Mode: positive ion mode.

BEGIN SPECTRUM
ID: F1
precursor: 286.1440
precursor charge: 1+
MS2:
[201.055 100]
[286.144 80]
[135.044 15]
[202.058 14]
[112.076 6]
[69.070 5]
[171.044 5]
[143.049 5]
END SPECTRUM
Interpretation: [M+H]+ of Piperine (C17H19NO3); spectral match. C1CCN(C(=O)C=CC=Cc2ccc3c(c2)OCO3)CC1. (Alkaloids and derivatives). Retention time: 334 s.
Peaks:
- 286.144 C17H20NO3+ (precursor)
- 201.055 C12H9O3+ from *C(=O)C=CC=Cc1ccc2c(c1)OCO2
- 171.044 C11H7O2+ (C6H13NO lost)
- 143.049 C10H7O+ (C7H13NO2 lost)
- 135.044 C8H7O2+ (C9H13NO lost)
- 112.076 C6H10NO+ from *C(=O)N1CCCCC1
- 69.070 C5H9+

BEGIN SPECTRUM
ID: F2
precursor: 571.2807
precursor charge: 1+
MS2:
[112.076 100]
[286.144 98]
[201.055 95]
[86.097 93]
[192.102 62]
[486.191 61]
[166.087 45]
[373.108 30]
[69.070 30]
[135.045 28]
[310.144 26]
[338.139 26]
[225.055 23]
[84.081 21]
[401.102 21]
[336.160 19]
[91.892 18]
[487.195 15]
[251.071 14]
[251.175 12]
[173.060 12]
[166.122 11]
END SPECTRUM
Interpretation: Composition C34H39N2O6+; not identified further. Class: Benzodioxoles. Retention time: 335 s.
Peaks:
- 486.191 C29H28NO6+ (C5H11N lost)
- 401.102 C24H17O6+ (C10H22N2 lost)
- 373.108 C23H17O5+ (C11H22N2O lost)
- 338.139 C20H20NO4+
- 336.160 C21H22NO3+
- 310.144 C19H20NO3+
- 286.144 C17H20NO3+
- 251.175 C14H23N2O2+
- 251.071 C16H11O3+
- 225.055 C14H9O3+
- 201.055 C12H9O3+
- 192.102 C11H14NO2+
- 173.060 C11H9O2+
- 166.122 C10H16NO+
- 166.087 C9H12NO2+
- 135.045 C8H7O2+
- 112.076 C6H10NO+
- 86.097 C5H12N+
- 84.081 C5H10N+
- 69.070 C5H9+

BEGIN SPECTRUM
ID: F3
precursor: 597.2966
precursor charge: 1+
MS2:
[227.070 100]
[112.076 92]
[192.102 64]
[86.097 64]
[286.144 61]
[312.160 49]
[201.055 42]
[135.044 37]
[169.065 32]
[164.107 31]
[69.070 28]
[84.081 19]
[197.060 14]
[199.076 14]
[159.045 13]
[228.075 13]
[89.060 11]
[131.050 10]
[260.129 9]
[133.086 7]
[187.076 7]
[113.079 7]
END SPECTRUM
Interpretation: Ion C36H41N2O6+, likely [M+H]+ of C36H40N2O6; structure open. Class: Benzodioxoles. Retention time: 335 s.
Peaks:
- 312.160 C19H22NO3+
- 286.144 C17H20NO3+
- 260.129 C15H18NO3+
- 227.070 C14H11O3+
- 201.055 C12H9O3+
- 199.076 C13H11O2+
- 197.060 C13H9O2+
- 192.102 C11H14NO2+
- 187.076 C12H11O2+
- 169.065 C12H9O+
- 164.107 C10H14NO+
- 159.045 C10H7O2+
- 135.044 C8H7O2+
- 131.050 C9H7O+
- 112.076 C6H10NO+
- 86.097 C5H12N+
- 84.081 C5H10N+
- 69.070 C5H9+

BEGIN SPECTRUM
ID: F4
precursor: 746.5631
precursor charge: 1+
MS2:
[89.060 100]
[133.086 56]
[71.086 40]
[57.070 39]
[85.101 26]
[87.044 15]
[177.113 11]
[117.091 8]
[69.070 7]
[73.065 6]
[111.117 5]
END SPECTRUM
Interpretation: Ion C37H80NO13+, likely [M+NH4]+ of C37H76O13; structure open. Class: Organooxygen compounds. Retention time: 354 s.
Chance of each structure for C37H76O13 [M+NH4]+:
- CCCCCCCCCCCCCOCCOCCOCCOCCOCCOCCOCCOCCOCCOCCOCCOCCO 30%
- CC(C)CCCCCCCCCCOCCOCCOCCOCCOCCOCCOCCOCCOCCOCCOCCOCCO 6%
- none of these 64%
Peaks:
- 177.113 C8H17O4+
- 133.086 C6H13O3+
- 117.091 C6H13O2+
- 111.117 C8H15+
- 89.060 C4H9O2+
- 87.044 C4H7O2+
- 85.101 C6H13+
- 73.065 C4H9O+
- 71.086 C5H11+
- 69.070 C5H9+
- 57.070 C4H9+

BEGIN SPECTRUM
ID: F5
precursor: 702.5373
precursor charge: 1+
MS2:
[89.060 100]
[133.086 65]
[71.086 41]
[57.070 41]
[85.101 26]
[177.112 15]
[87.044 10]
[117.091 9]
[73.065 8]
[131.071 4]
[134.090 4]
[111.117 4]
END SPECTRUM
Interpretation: Ion C35H76NO12+, likely [M+NH4]+ of C35H72O12; structure open. Class: Organooxygen compounds. Retention time: 354 s.
Chance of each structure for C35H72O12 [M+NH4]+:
- CCCCCCCCCCCCCOCCOCCOCCOCCOCCOCCOCCOCCOCCOCCOCCO 30%
- CC(C)CCCCCCCCCCOCCOCCOCCOCCOCCOCCOCCOCCOCCOCCOCCO 8%
- none of these 62%
Peaks:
- 177.112 C8H17O4+
- 133.086 C6H13O3+
- 131.071 C6H11O3+
- 117.091 C6H13O2+
- 111.117 C8H15+
- 89.060 C4H9O2+
- 87.044 C4H7O2+
- 85.101 C6H13+
- 73.065 C4H9O+
- 71.086 C5H11+
- 57.070 C4H9+

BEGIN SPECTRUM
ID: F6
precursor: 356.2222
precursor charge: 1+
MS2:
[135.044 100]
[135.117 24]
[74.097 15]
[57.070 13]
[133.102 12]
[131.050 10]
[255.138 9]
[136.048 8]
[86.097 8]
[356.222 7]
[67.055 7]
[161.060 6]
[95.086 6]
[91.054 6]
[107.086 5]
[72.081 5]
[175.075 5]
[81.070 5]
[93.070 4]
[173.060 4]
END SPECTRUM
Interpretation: Composition C22H30NO3+; not identified further. Class: Benzodioxoles. Retention time: 356 s.
Peaks:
- 356.222 C22H30NO3+ (precursor)
- 255.138 C17H19O2+ (C5H11NO lost)
- 175.075 C11H11O2+ (C11H19NO lost)
- 173.060 C11H9O2+ (C11H21NO lost)
- 161.060 C10H9O2+ (C12H21NO lost)
- 135.117 C10H15+
- 135.044 C8H7O2+
- 133.102 C10H13+
- 131.050 C9H7O+
- 107.086 C8H11+
- 95.086 C7H11+
- 93.070 C7H9+
- 91.054 C7H7+
- 86.097 C5H12N+
- 81.070 C6H9+
- 74.097 C4H12N+
- 72.081 C4H10N+
- 67.055 C5H7+
- 57.070 C4H9+

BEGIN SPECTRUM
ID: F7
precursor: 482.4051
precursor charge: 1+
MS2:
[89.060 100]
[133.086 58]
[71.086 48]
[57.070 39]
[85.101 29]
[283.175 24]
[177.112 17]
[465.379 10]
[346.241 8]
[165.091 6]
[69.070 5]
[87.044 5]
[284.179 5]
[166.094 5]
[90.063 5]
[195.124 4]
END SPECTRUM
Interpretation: Ion C25H56NO7+, likely [M+NH4]+ of C25H52O7; structure open. Class: Organooxygen compounds. Retention time: 359 s.
Chance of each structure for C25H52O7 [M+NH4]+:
- CCCCCCCCCCCCCOCCOCCOCCOCCOCCOCCO 30%
- CC(C)CCCCCCCCCCOCCOCCOCCOCCOCCOCCO 11%
- none of these 59%
Peaks:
- 465.379 C25H53O7+ (NH3 lost)
- 283.175 C12H27O7+ (C13H29N lost)
- 195.124 C8H19O5+
- 165.091 C10H13O2+
- 87.044 C4H7O2+
- 85.101 C6H13+
- 71.086 C5H11+
- 69.070 C5H9+
- 57.070 C4H9+

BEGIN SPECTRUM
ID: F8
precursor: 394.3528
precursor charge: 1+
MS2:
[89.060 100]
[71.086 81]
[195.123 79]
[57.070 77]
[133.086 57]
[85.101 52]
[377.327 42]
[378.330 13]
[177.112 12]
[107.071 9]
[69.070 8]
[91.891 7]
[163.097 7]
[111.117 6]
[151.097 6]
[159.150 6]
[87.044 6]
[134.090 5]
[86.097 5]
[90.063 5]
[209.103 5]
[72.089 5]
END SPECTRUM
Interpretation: Ion C21H48NO5+, likely [M+NH4]+ of C21H44O5; structure open. Class: Organooxygen compounds. Retention time: 361 s.
Chance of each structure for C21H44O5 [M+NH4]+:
- 2-[2-[2-(2-tridecoxyethoxy)ethoxy]ethoxy]ethanol, CCCCCCCCCCCCCOCCOCCOCCOCCO 30%
- 2-[2-[2-[2-(11-methyldodecoxy)ethoxy]ethoxy]ethoxy]ethanol, CC(C)CCCCCCCCCCOCCOCCOCCOCCO 5%
- none of these 65%
Peaks:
- 377.327 C21H45O5+ (NH3 lost)
- 195.123 C8H19O5+ (C13H29N lost)
- 163.097 C7H15O4+
- 151.097 C6H15O4+
- 111.117 C8H15+
- 107.071 C4H11O3+
- 87.044 C4H7O2+
- 85.101 C6H13+
- 71.086 C5H11+
- 69.070 C5H9+
- 57.070 C4H9+

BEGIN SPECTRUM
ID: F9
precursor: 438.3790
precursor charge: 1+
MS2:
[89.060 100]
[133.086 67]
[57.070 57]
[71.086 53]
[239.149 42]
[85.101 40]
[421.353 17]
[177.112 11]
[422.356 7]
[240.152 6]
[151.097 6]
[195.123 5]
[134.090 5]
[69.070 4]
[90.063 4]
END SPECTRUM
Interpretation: Ion C23H52NO6+, likely [M+NH4]+ of C23H48O6; structure open. Class: Organooxygen compounds. Retention time: 362 s.
Chance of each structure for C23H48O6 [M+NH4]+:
- 2-[2-[2-[2-(2-tridecoxyethoxy)ethoxy]ethoxy]ethoxy]ethanol, CCCCCCCCCCCCCOCCOCCOCCOCCOCCO 30%
- none of these 70%
Peaks:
- 421.353 C23H49O6+ (NH3 lost)
- 239.149 C10H23O6+ (C13H29N lost)
- 195.123 C8H19O5+
- 151.097 C6H15O4+
- 85.101 C6H13+
- 71.086 C5H11+
- 69.070 C5H9+
- 57.070 C4H9+

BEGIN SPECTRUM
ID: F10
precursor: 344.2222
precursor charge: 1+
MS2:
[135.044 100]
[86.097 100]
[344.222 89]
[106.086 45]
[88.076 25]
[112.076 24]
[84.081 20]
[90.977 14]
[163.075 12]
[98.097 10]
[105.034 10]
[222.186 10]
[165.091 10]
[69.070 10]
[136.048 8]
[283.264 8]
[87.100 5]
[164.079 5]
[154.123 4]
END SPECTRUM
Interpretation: Formula C21H29NO3, ion [M+H]+. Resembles Piperolein B (O=C(CCCCCCC=Cc1ccc2c(c1)OCO2)N1CCCCC1) but not peak for peak; possibly an isomer. Compound class: Benzodioxoles. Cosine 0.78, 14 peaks. Retention time: 363 s.
Peaks:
- 344.222 C21H30NO3+ (precursor)
- 222.186 C14H24NO+ (C7H6O2 lost)
- 163.075 C10H11O2+ (C11H19NO lost)
- 154.123 C9H16NO+ (C12H14O2 lost)
- 135.044 C8H7O2+
- 112.076 C6H10NO+
- 98.097 C6H12N+
- 86.097 C5H12N+
- 84.081 C5H10N+
- 69.070 C5H9+

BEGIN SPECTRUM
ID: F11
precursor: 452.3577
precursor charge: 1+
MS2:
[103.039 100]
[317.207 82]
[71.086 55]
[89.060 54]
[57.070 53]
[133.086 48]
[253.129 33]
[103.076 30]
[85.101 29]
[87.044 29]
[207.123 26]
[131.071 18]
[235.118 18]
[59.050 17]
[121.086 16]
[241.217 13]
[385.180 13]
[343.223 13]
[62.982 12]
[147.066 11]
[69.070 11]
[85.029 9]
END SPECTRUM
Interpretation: Ion C23H50NO7+, likely [M+NH4]+ of C23H46O7; structure open. Class: Carboxylic acids and derivatives. Retention time: 366 s.
Chance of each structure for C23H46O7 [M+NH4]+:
- CCCCCCCCCCCCCOCCOCCOCCOCCOCC(=O)O 30%
- CCCCCCCCCCCCCOC(=O)COCCOCCOCCOCCO 18%
- none of these 52%
Peaks:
- 253.129 C10H21O7+ (C13H29N lost)
- 241.217 C15H29O2+
- 235.118 C10H19O6+
- 207.123 C9H19O5+
- 147.066 C6H11O4+
- 133.086 C6H13O3+
- 131.071 C6H11O3+
- 121.086 C5H13O3+
- 103.076 C5H11O2+
- 103.039 C4H7O3+
- 89.060 C4H9O2+
- 87.044 C4H7O2+
- 85.101 C6H13+
- 85.029 C4H5O2+
- 71.086 C5H11+
- 69.070 C5H9+
- 59.050 C3H7O+
- 57.070 C4H9+

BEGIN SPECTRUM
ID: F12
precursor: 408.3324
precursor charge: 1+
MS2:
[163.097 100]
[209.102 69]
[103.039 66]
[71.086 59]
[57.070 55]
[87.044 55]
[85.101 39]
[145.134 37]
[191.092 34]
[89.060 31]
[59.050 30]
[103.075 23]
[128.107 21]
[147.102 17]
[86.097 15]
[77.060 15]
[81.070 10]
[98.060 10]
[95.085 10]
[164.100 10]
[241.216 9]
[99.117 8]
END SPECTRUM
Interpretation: Composition C21H46NO6+; not identified further. Class: Carboxylic acids and derivatives. Retention time: 367 s.
Peaks:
- 209.102 C8H17O6+ (C13H29N lost)
- 191.092 C8H15O5+
- 163.097 C7H15O4+
- 147.102 C7H15O3+
- 103.075 C5H11O2+
- 103.039 C4H7O3+
- 99.117 C7H15+
- 95.085 C7H11+
- 87.044 C4H7O2+
- 85.101 C6H13+
- 81.070 C6H9+
- 77.060 C3H9O2+
- 71.086 C5H11+
- 59.050 C3H7O+
- 57.070 C4H9+

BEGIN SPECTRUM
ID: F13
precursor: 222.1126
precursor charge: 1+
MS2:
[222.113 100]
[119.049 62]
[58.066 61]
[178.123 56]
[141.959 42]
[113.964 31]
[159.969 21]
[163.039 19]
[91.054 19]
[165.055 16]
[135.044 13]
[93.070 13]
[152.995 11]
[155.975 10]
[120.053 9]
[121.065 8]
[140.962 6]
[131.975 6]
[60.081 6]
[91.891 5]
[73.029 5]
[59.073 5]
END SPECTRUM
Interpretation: Composition C12H16NO3+; not identified further. Retention time: 369 s.
Peaks:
- 222.113 C12H16NO3+ (precursor)
- 178.123 C11H16NO+ (CO2 lost)
- 165.055 C9H9O3+ (C3H7N lost)
- 163.039 C9H7O3+ (C3H9N lost)
- 135.044 C8H7O2+ (C4H9NO lost)
- 121.065 C8H9O+ (C4H7NO2 lost)
- 119.049 C8H7O+ (C4H9NO2 lost)
- 93.070 C7H9+ (C5H7NO3 lost)
- 91.054 C7H7+ (C5H9NO3 lost)
- 73.029 C3H5O2+ (C9H11NO lost)
- 60.081 C3H10N+ (C9H6O3 lost)
- 58.066 C3H8N+ (C9H8O3 lost)

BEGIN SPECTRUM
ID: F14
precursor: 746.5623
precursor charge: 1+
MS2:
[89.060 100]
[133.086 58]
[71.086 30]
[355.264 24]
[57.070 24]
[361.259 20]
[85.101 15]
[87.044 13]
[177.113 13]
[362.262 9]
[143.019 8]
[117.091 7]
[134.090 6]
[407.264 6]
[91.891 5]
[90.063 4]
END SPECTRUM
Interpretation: Ion C37H80NO13+, likely [M+NH4]+ of C37H76O13; structure open. Class: Organooxygen compounds. Retention time: 375 s.
Chance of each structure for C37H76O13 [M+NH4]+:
- CCCCCCCCCCCCCOCCOCCOCCOCCOCCOCCOCCOCCOCCOCCOCCOCCO 30%
- CC(C)CCCCCCCCCCOCCOCCOCCOCCOCCOCCOCCOCCOCCOCCOCCOCCO 6%
- none of these 64%
Peaks:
- 407.264 C20H39O8+
- 361.259 C19H37O6+
- 355.264 C24H35O2+
- 177.113 C8H17O4+
- 143.019 C2H7O7+
- 133.086 C6H13O3+
- 117.091 C6H13O2+
- 89.060 C4H9O2+
- 87.044 C4H7O2+
- 85.101 C6H13+
- 71.086 C5H11+
- 57.070 C4H9+

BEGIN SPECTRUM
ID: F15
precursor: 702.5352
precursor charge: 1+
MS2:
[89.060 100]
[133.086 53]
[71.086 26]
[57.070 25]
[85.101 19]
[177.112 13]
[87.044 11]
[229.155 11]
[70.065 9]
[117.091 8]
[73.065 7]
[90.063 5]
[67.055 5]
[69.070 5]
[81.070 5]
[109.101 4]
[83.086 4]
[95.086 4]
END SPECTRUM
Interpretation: Ion C35H76NO12+, likely [M+NH4]+ of C35H72O12; structure open. Class: Organooxygen compounds. Retention time: 376 s.
Chance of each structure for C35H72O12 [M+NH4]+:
- CCCCCCCCCCCCCOCCOCCOCCOCCOCCOCCOCCOCCOCCOCCOCCO 30%
- CC(C)CCCCCCCCCCOCCOCCOCCOCCOCCOCCOCCOCCOCCOCCOCCO 8%
- none of these 62%
Peaks:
- 177.112 C8H17O4+
- 133.086 C6H13O3+
- 117.091 C6H13O2+
- 109.101 C8H13+
- 95.086 C7H11+
- 89.060 C4H9O2+
- 87.044 C4H7O2+
- 85.101 C6H13+
- 83.086 C6H11+
- 81.070 C6H9+
- 73.065 C4H9O+
- 71.086 C5H11+
- 69.070 C5H9+
- 67.055 C5H7+
- 57.070 C4H9+

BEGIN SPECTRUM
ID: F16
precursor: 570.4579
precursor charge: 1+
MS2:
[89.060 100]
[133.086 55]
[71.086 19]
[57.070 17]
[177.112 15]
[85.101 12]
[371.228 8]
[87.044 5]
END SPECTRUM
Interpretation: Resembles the [M+NH4]+ spectrum of Polidocanol (CCCCCCCCCCCCOCCOCCOCCOCCOCCOCCOCCOCCOCCO, m/z 600.4681); the precursor differs by -CH2O. That gives C29H60O9 ([M+NH4]+). The formula is firmer than the structure. Retention time: 380 s.
Peaks:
- 177.112 C8H17O4+
- 133.086 C6H13O3+
- 89.060 C4H9O2+
- 87.044 C4H7O2+
- 85.101 C6H13+
- 71.086 C5H11+
- 57.070 C4H9+

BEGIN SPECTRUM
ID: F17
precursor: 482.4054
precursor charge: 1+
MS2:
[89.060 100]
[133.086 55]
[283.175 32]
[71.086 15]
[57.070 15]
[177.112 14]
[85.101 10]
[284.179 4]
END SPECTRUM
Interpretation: Ion C25H56NO7+, likely [M+NH4]+ of C25H52O7; structure open. Class: Organooxygen compounds. Retention time: 381 s.
Chance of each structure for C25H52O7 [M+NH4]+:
- CCCCCCCCCCCCCOCCOCCOCCOCCOCCOCCO 28%
- CCCCCCCCCCCC(C)OCCOCCOCCOCCOCCOCCO (in silico) 6%
- none of these 66%
Peaks:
- 283.175 C12H27O7+ (C13H29N lost)
- 85.101 C6H13+
- 71.086 C5H11+
- 57.070 C4H9+

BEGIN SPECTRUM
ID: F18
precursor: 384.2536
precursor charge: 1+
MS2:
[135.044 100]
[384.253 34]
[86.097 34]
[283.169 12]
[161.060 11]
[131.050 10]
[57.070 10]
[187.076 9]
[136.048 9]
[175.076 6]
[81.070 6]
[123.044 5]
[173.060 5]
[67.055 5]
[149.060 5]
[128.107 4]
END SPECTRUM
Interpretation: [M+H]+, C24H33NO3, CC(C)CNC(=O)C=CC=CCCCCCCC=Cc1ccc2c(c1)OCO2, guineensine [level 2] Chain, branch and double-bond positions are not determined. (Benzodioxoles). Retention time: 382 s.
Peaks:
- 384.253 C24H34NO3+ (precursor)
- 283.169 C19H23O2+ (C5H11NO lost)
- 187.076 C12H11O2+ (C12H23NO lost)
- 175.076 C11H11O2+
- 173.060 C11H9O2+
- 161.060 C10H9O2+
- 149.060 C9H9O2+
- 135.044 C8H7O2+
- 131.050 C9H7O+
- 128.107 C7H14NO+
- 123.044 C7H7O2+
- 86.097 C5H12N+
- 81.070 C6H9+
- 67.055 C5H7+
- 57.070 C4H9+

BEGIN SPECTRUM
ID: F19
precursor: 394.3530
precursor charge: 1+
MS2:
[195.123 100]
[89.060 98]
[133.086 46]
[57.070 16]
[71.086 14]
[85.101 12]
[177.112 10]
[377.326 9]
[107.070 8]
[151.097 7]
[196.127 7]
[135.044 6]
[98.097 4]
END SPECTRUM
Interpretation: Ion C21H48NO5+, likely [M+NH4]+ of C21H44O5; structure open. Class: Organooxygen compounds. Retention time: 383 s.
Chance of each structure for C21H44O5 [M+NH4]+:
- 2-[2-[2-(2-tridecoxyethoxy)ethoxy]ethoxy]ethanol, CCCCCCCCCCCCCOCCOCCOCCOCCO 30%
- 2-[2-[2-[2-(11-methyldodecoxy)ethoxy]ethoxy]ethoxy]ethanol, CC(C)CCCCCCCCCCOCCOCCOCCOCCO 5%
- none of these 65%
Peaks:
- 377.326 C21H45O5+ (NH3 lost)
- 195.123 C8H19O5+ (C13H29N lost)
- 151.097 C6H15O4+
- 107.070 C4H11O3+
- 85.101 C6H13+
- 71.086 C5H11+
- 57.070 C4H9+

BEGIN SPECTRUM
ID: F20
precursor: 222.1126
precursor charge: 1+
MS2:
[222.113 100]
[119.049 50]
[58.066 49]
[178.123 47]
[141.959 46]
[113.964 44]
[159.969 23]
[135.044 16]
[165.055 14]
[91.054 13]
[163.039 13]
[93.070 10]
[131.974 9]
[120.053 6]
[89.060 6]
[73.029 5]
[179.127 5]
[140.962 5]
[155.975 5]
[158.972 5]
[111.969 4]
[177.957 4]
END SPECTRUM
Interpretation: Composition C12H16NO3+; not identified further. Possibly formed in the source. Retention time: 384 s.
Peaks:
- 222.113 C12H16NO3+ (precursor)
- 178.123 C11H16NO+ (CO2 lost)
- 165.055 C9H9O3+ (C3H7N lost)
- 163.039 C9H7O3+ (C3H9N lost)
- 135.044 C8H7O2+ (C4H9NO lost)
- 119.049 C8H7O+ (C4H9NO2 lost)
- 93.070 C7H9+ (C5H7NO3 lost)
- 91.054 C7H7+ (C5H9NO3 lost)
- 73.029 C3H5O2+ (C9H11NO lost)
- 58.066 C3H8N+ (C9H8O3 lost)

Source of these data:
Organism or sample type: Homo sapiens
MS platform: Q Exactive
Study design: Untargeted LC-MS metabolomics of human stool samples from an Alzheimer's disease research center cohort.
Material: stool
Study: U19 Stanford ADRC Samples
Repository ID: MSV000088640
